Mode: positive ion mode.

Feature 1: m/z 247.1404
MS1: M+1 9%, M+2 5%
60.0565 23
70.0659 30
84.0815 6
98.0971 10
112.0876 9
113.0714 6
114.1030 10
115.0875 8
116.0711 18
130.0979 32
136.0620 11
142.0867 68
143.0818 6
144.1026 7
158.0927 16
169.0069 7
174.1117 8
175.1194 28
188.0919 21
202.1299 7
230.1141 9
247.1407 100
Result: C9H19N4O4+; most likely C9H18N4O4 as [M+H]+. No structure assigned. Likely class: Carboxylic acids and derivatives. Retention time: 11.6 min. Energy setting: 35.
Possible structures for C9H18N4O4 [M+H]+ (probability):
  0.45 Octopine, CC(NC(CCCNC(=N)N)C(=O)O)C(=O)O
  0.55 something else

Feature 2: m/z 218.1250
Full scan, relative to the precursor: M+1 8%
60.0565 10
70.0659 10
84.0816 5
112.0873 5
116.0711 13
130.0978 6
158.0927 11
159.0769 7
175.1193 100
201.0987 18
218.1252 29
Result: C7H16N5O3+; most likely C7H15N5O3 as [M+H]+. No structure assigned. Likely class: Carboxylic acids and derivatives. Retention time: 11.6 min. Energy setting: 35.
Possible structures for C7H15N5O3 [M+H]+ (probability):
  0.49 NC(=O)NC(CCCN=C(N)N)C(=O)O
  0.51 something else

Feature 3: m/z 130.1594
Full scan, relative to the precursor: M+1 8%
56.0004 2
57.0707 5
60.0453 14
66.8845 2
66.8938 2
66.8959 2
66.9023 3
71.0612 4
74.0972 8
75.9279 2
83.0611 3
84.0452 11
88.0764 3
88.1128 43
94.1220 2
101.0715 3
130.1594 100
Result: Ion formula C8H20N+; adduct and structure open. Retention time: 11.6 min. Energy setting: 35.

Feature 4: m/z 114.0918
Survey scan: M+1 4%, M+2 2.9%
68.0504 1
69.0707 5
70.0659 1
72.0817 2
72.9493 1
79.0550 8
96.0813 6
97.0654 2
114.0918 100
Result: Ion formula C6H12NO+; adduct and structure open. Retention time: 11.6 min. Energy setting: 35.

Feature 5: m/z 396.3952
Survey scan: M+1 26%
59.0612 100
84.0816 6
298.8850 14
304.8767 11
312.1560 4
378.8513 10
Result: Ion formula C24H50N3O+; adduct and structure open. Another ion of the same compound would help confirm this. Retention time: 11.6 min. Energy setting: 35.

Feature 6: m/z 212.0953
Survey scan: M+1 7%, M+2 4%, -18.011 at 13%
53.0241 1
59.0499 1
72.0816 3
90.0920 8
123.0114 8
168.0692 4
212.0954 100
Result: Ion formula C7H18NO4S+; adduct and structure open. Likely class: Organic sulfonic acids and derivatives. Retention time: 11.6 min. Energy setting: 35.

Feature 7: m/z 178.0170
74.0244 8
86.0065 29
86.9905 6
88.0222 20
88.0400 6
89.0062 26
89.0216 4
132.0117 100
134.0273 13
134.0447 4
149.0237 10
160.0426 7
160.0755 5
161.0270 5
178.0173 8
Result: Ion formula C5H8NO4S+; adduct and structure open. Retention time: 11.6 min. Energy setting: 35.

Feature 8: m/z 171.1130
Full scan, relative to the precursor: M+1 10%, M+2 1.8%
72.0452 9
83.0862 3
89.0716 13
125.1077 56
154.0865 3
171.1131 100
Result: Ion formula C8H15N2O2+; adduct and structure open. Retention time: 11.6 min. Energy setting: 35.

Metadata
Species: Bacteroides thetaiotaomicron
Mass spectrometer: Thermo Q-Exactive HF
Time: 24 h
Strain: ATCC 29148
Method: HILIC-HRMS
Material: microbial cells
Treatment: 13C-labelled inulin tracer
Sample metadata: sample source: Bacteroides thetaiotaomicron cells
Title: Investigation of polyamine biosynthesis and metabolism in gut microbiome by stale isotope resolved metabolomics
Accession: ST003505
